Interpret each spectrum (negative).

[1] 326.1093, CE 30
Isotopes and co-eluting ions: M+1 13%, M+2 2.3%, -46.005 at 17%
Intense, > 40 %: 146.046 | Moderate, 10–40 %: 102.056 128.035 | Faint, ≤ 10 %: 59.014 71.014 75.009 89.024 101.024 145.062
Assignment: Composition C11H20NO10-; not identified further. Another ion of the same compound would help confirm this. Confidence 0.96. tR 48 s.
Peak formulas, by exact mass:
- 146.046 = C5H8NO4- loss of C6H12O6
- 128.035 = C5H6NO3- loss of C6H14O7
- 102.056 = C4H8NO2-
- 89.024 = C3H5O3-
- 75.009 = C2H3O3-
- 59.014 = C2H3O2-

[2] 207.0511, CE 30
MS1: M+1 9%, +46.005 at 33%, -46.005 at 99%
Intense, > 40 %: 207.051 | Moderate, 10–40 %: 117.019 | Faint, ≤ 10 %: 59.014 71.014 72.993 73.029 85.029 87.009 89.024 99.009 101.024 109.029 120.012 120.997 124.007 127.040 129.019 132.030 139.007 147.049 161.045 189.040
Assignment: Composition C7H11O7-; not identified further. Confidence 1.00. tR 48 s.
Peak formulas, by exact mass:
- 207.051 = C7H11O7- precursor
- 189.040 = C7H9O6- loss of H2O
- 161.045 = C6H9O5- loss of CH2O2
- 129.019 = C5H5O4- loss of C2H6O3
- 127.040 = C6H7O3- loss of CH4O4
- 117.019 = C4H5O4- loss of C3H6O3
- 109.029 = C6H5O2- loss of CH6O5
- 101.024 = C4H5O3- loss of C3H6O4
- 99.009 = C4H3O3- loss of C3H8O4
- 89.024 = C3H5O3- loss of C4H6O4
- 87.009 = C3H3O3- loss of C4H8O4
- 85.029 = C4H5O2- loss of C3H6O5
- 73.029 = C3H5O2- loss of C4H6O5
- 72.993 = C2HO3- loss of C5H10O4
- 71.014 = C3H3O2- loss of C4H8O5
- 59.014 = C2H3O2- loss of C5H8O5

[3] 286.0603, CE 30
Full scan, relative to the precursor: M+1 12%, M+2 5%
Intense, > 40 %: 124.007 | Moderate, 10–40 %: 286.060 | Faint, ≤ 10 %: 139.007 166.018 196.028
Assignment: Likely formula C8H17NO8S ([M-H]-, ion C8H16NO8S-). Confidence 0.99. tR 48 s.
Peak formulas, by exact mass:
- 286.060 = C8H16NO8S- precursor
- 196.028 = C5H10NO5S- loss of C3H6O3
- 166.018 = C4H8NO4S- loss of C4H8O4
- 139.007 = C3H7O4S- loss of C5H9NO4
- 124.007 = C2H6NO3S- loss of C6H10O5

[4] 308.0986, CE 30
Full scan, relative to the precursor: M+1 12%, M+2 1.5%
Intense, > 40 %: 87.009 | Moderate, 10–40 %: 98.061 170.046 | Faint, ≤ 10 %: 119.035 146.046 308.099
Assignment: [M-H]- of N-acetylneuraminate (C11H19NO9); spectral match. CC(=O)NC1C(O)CC(O)(C(=O)O)OC1C(O)C(O)CO Alternative with the same formula: Aceneuramic acid (CC(=O)NC(C(O)CC(=O)C(=O)O)C(O)C(O)C(O)CO). tR 48 s.
Peak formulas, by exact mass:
- 308.099 = C11H18NO9- precursor
- 170.046 = C7H8NO4- loss of C4H10O5
- 119.035 = C4H7O4- loss of C7H11NO5
- 98.061 = C5H8NO-
- 87.009 = C3H3O3-

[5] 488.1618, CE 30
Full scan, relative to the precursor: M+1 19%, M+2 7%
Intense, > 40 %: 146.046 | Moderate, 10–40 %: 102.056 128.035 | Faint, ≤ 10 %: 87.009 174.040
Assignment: Composition C17H30NO15-; not identified further. Another ion of the same compound would help confirm this. Confidence 0.91. tR 49 s.
Peak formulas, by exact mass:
- 146.046 = C5H8NO4-
- 128.035 = C5H6NO3-
- 102.056 = C4H8NO2-

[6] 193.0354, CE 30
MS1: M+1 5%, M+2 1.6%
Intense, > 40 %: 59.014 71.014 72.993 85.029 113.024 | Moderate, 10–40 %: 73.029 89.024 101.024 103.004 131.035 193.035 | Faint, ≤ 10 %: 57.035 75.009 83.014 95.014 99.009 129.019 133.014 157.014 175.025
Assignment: Composition C6H9O7-; not identified further. Confidence 1.00. tR 49 s.
Peak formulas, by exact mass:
- 193.035 = C6H9O7- precursor
- 175.025 = C6H7O6- loss of H2O
- 157.014 = C6H5O5- loss of 2 H2O
- 133.014 = C4H5O5- loss of C2H4O2
- 131.035 = C5H7O4- loss of CH2O3
- 129.019 = C5H5O4- loss of CH2O2 + H2O
- 113.024 = C5H5O3- loss of CH4O4
- 103.004 = C3H3O4- loss of C3H6O3
- 101.024 = C4H5O3- loss of C2H4O4
- 99.009 = C4H3O3- loss of C2H6O4
- 95.014 = C5H3O2- loss of CH6O5
- 89.024 = C3H5O3- loss of C3H4O4
- 85.029 = C4H5O2- loss of C2H4O5
- 83.014 = C4H3O2- loss of C2H6O5
- 73.029 = C3H5O2- loss of C3H4O5
- 72.993 = C2HO3- loss of C4H8O4
- 71.014 = C3H3O2- loss of C3H6O5
- 59.014 = C2H3O2- loss of C4H6O5

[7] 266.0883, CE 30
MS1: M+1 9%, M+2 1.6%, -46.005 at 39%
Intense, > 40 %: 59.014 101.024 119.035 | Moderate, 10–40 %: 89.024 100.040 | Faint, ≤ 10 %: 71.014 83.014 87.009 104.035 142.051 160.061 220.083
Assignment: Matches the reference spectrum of N-acetylglucosamine. Formula C8H15NO6, ion [M+HCOO]-, structure C(O)C1OC(O)C(NC(C)=O)C(O)C1O. Alternative with the same formula: N-Acetyl-D-Mannosamine (CC(O)=NC(C=O)C(O)C(O)C(O)CO). tR 50 s.
Peak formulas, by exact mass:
- 220.083 = C8H14NO6- loss of CH2O2
- 160.061 = C6H10NO4- loss of C3H6O4
- 142.051 = C6H8NO3- loss of C3H8O5
- 119.035 = C4H7O4- loss of C5H9NO4
- 101.024 = C4H5O3- loss of C5H11NO5
- 100.040 = C4H6NO2- loss of C5H10O6
- 89.024 = C3H5O3- loss of C6H11NO5
- 83.014 = C4H3O2- loss of C5H13NO6
- 71.014 = C3H3O2- loss of C6H13NO6
- 59.014 = C2H3O2-

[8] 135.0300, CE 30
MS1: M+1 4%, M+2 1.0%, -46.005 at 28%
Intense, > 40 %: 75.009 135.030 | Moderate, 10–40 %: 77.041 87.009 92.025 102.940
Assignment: Composition C4H7O5-; not identified further. Confidence 1.00. tR 50 s.
Peak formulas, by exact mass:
- 135.030 = C4H7O5- precursor
- 87.009 = C3H3O3- loss of CH4O2
- 75.009 = C2H3O3- loss of C2H4O2

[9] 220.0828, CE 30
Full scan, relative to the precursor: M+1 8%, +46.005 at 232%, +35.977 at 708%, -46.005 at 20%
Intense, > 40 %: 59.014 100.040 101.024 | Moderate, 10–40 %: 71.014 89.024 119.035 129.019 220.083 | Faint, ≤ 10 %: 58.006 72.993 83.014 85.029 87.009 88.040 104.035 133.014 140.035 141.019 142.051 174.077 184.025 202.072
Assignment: Level 3: C8H15NO6 | [M-H]- | N-acetylglucosamine or isomer | CC(=O)NC1C(O)OC(CO)C(O)C1O The spectrum does not separate it from N-Acetyl-D-Mannosamine (CC(O)=NC(C=O)C(O)C(O)C(O)CO). tR 51 s.
Peak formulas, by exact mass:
- 220.083 = C8H14NO6- precursor
- 142.051 = C6H8NO3- loss of C2H6O3
- 119.035 = C4H7O4- loss of C4H7NO2
- 101.024 = C4H5O3- loss of C4H9NO3
- 100.040 = C4H6NO2- loss of C4H8O4
- 89.024 = C3H5O3- loss of C5H9NO3
- 83.014 = C4H3O2- loss of C4H11NO4
- 72.993 = C2HO3- loss of C6H13NO3
- 71.014 = C3H3O2- loss of C5H11NO4
- 59.014 = C2H3O2- loss of C6H11NO4

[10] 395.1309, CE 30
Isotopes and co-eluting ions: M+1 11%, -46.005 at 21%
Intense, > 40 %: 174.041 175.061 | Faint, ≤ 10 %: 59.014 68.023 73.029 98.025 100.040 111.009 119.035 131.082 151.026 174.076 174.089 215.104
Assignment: Best ion formula, uncertain: C14H23N2O11-. Confidence 0.85. tR 51 s.
Peak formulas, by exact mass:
- 175.061 = C7H11O5-
- 174.041 = C6H8NO5-
- 131.082 = C5H11N2O2-
- 119.035 = C4H7O4-
- 111.009 = C5H3O3-
- 73.029 = C3H5O2-

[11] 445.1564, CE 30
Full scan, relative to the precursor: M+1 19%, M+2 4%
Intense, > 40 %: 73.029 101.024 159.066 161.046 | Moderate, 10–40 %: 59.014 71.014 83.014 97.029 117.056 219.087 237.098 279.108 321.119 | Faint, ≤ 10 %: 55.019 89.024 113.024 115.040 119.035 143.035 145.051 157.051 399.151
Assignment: Composition C16H29O14-; not identified further. Class: Organooxygen compounds. Confidence 0.99. tR 51 s.
Peak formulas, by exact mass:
- 399.151 = C15H27O12- loss of CH2O2
- 321.119 = C13H21O9- loss of C3H8O5
- 279.108 = C11H19O8- loss of C5H10O6
- 237.098 = C9H17O7-
- 219.087 = C9H15O6-
- 161.046 = C6H9O5-
- 159.066 = C7H11O4-
- 145.051 = C6H9O4-
- 143.035 = C6H7O4-
- 119.035 = C4H7O4-
- 117.056 = C5H9O3-
- 115.040 = C5H7O3-
- 113.024 = C5H5O3-
- 101.024 = C4H5O3-
- 97.029 = C5H5O2-
- 89.024 = C3H5O3-
- 83.014 = C4H3O2-
- 73.029 = C3H5O2-
- 71.014 = C3H3O2-
- 59.014 = C2H3O2-
- 55.019 = C3H3O-

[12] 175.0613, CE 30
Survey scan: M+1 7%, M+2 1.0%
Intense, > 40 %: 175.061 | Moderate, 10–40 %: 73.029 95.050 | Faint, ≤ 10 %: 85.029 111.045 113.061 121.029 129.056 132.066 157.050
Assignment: Composition C7H11O5-; not identified further. Confidence 1.00. tR 51 s.
Peak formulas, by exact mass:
- 175.061 = C7H11O5- precursor
- 157.050 = C7H9O4- loss of H2O
- 129.056 = C6H9O3- loss of CH2O2
- 113.061 = C6H9O2- loss of CH2O3
- 111.045 = C6H7O2- loss of CH2O2 + H2O
- 95.050 = C6H7O- loss of CH4O4
- 85.029 = C4H5O2- loss of C3H6O3
- 73.029 = C3H5O2- loss of C4H6O3

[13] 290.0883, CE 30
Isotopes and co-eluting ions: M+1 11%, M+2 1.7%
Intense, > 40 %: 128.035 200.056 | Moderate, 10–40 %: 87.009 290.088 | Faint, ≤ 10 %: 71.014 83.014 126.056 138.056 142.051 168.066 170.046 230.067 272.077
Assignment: Likely formula C11H17NO8 ([M-H]-, ion C11H16NO8-). Confidence 0.96. tR 51 s.
Peak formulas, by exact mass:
- 290.088 = C11H16NO8- precursor
- 230.067 = C9H12NO6- loss of C2H4O2
- 200.056 = C8H10NO5- loss of C3H6O3
- 170.046 = C7H8NO4- loss of C4H8O4
- 128.035 = C5H6NO3- loss of C6H10O5
- 126.056 = C6H8NO2- loss of C5H8O6
- 87.009 = C3H3O3-
Candidates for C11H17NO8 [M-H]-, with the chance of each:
- N-Fructosyl pyroglutamate, O=C(O)C1CCC(=O)N1CC1(O)OC(CO)C(O)C1O: 0.30
- O=C(O)C1CCC(=O)N1CC1(O)OCC(O)C(O)C1O: 0.17
- O=C(CN1C(=O)CCC1C(=O)O)C(O)C(O)C(O)CO: 0.05
- something else: 0.48

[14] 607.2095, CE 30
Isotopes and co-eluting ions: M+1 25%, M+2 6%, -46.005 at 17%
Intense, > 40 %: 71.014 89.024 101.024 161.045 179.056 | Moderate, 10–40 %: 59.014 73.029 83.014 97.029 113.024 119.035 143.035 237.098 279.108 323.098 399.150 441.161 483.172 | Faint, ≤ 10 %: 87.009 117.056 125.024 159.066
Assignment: Composition C22H39O19-; not identified further. Confidence 0.97. tR 51 s.
Peak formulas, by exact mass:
- 483.172 = C19H31O14- loss of C3H8O5
- 441.161 = C17H29O13- loss of C5H10O6
- 399.150 = C15H27O12-
- 323.098 = C12H19O10-
- 279.108 = C11H19O8-
- 237.098 = C9H17O7-
- 179.056 = C6H11O6-
- 161.045 = C6H9O5-
- 159.066 = C7H11O4-
- 143.035 = C6H7O4-
- 125.024 = C6H5O3-
- 119.035 = C4H7O4-
- 117.056 = C5H9O3-
- 113.024 = C5H5O3-
- 101.024 = C4H5O3-
- 97.029 = C5H5O2-
- 89.024 = C3H5O3-
- 87.009 = C3H3O3-
- 83.014 = C4H3O2-
- 73.029 = C3H5O2-
- 71.014 = C3H3O2-
- 59.014 = C2H3O2-

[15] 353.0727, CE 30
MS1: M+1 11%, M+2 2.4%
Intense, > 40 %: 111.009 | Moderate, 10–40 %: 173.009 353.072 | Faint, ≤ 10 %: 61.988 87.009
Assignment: Likely formula C12H18O12 ([M-H]-, ion C12H17O12-). Confidence 0.99. tR 52 s.
Peak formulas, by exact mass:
- 353.072 = C12H17O12- precursor
- 173.009 = C6H5O6- loss of C6H12O6
- 111.009 = C5H3O3-
- 87.009 = C3H3O3-

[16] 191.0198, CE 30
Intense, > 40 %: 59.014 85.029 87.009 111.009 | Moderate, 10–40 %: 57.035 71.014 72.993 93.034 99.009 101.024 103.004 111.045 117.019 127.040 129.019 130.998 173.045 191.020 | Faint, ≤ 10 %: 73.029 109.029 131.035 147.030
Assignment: Composition C6H7O7-; not identified further. Confidence 1.00. tR 53 s.
Peak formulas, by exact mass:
- 191.020 = C6H7O7- precursor
- 147.030 = C5H7O5- loss of CO2
- 130.998 = C4H3O5- loss of C2H4O2
- 129.019 = C5H5O4- loss of CH2O3
- 117.019 = C4H5O4- loss of C2H2O3
- 111.009 = C5H3O3- loss of CH4O4
- 103.004 = C3H3O4- loss of C3H4O3
- 101.024 = C4H5O3- loss of C2H2O4
- 99.009 = C4H3O3- loss of C2H4O4
- 87.009 = C3H3O3- loss of C3H4O4
- 85.029 = C4H5O2- loss of C2H2O5
- 73.029 = C3H5O2- loss of C3H2O5
- 72.993 = C2HO3- loss of C4H6O4
- 71.014 = C3H3O2- loss of C3H4O5
- 59.014 = C2H3O2- loss of C4H4O5
- 57.035 = C3H5O- loss of C3H2O6

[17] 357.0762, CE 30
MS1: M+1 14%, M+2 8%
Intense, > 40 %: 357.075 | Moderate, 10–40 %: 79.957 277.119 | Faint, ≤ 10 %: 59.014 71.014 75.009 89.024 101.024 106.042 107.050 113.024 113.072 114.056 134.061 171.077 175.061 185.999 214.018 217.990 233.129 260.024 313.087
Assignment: Likely formula C14H18N2O7S ([M-H]-, ion C14H17N2O7S-). Confidence 0.98. tR 53 s.
Peak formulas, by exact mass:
- 357.075 = C14H17N2O7S- precursor
- 313.087 = C13H17N2O5S- loss of CO2
- 277.119 = C14H17N2O4- loss of SO3
- 260.024 = C9H10NO6S- loss of C5H7NO
- 233.129 = C13H17N2O2- loss of CO5S
- 214.018 = C8H8NO4S- loss of C6H9NO3
- 185.999 = C7H6O4S-•
- 175.061 = C7H11O5- loss of C7H6N2O2S
- 171.077 = C7H11N2O3- loss of C7H6O4S
- 134.061 = C8H8NO-
- 114.056 = C5H8NO2-
- 113.072 = C5H9N2O-
- 113.024 = C5H5O3-
- 107.050 = C7H7O-
- 106.042 = C7H6O-•
- 101.024 = C4H5O3-
- 89.024 = C3H5O3-
- 75.009 = C2H3O3-
- 71.014 = C3H3O2-
- 59.014 = C2H3O2-
Candidates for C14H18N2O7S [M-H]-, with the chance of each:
- NC(Cc1ccc(OS(=O)(=O)O)cc1)C(=O)N1CCCC1C(=O)O (in silico): 0.19
- something else: 0.81

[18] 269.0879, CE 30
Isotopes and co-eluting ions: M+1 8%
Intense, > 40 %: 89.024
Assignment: Composition C9H17O9-; not identified further. Confidence 0.99. tR 54 s.
Peak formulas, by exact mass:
- 89.024 = C3H5O3- loss of C6H12O6

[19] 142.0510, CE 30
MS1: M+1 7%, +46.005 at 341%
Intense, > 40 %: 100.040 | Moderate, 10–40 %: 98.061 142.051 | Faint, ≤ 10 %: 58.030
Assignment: Likely formula C6H9NO3 ([M-H]-, ion C6H8NO3-). Confidence 0.99. tR 54 s.
Peak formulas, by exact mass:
- 142.051 = C6H8NO3- precursor
- 100.040 = C4H6NO2- loss of C2H2O
- 98.061 = C5H8NO- loss of CO2
- 58.030 = C2H4NO- loss of C4H4O2
Candidates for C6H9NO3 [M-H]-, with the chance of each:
- 1-acetylazetidine-2-carboxylic acid, CC(=O)N1CCC1C(=O)O: 0.11
- 1-acetamidocyclopropane-1-carboxylic acid, CC(=O)NC1(C(=O)O)CC1: 0.06
- 2-acetamidobut-2-enoic acid, CC=C(NC(C)=O)C(=O)O: 0.04
- something else: 0.79

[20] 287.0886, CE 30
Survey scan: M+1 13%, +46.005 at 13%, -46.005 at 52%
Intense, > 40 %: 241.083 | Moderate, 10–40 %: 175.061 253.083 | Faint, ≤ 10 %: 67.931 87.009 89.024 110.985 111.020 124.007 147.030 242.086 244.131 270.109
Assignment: Composition C11H15N2O7-; not identified further. Confidence 1.00. tR 55 s.
Peak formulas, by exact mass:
- 241.083 = C10H13N2O5- loss of CH2O2
- 175.061 = C7H11O5- loss of C4H4N2O2
- 89.024 = C3H5O3- loss of C8H10N2O4

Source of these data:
MS platform: Thermo Scientific Q Exactive Plus
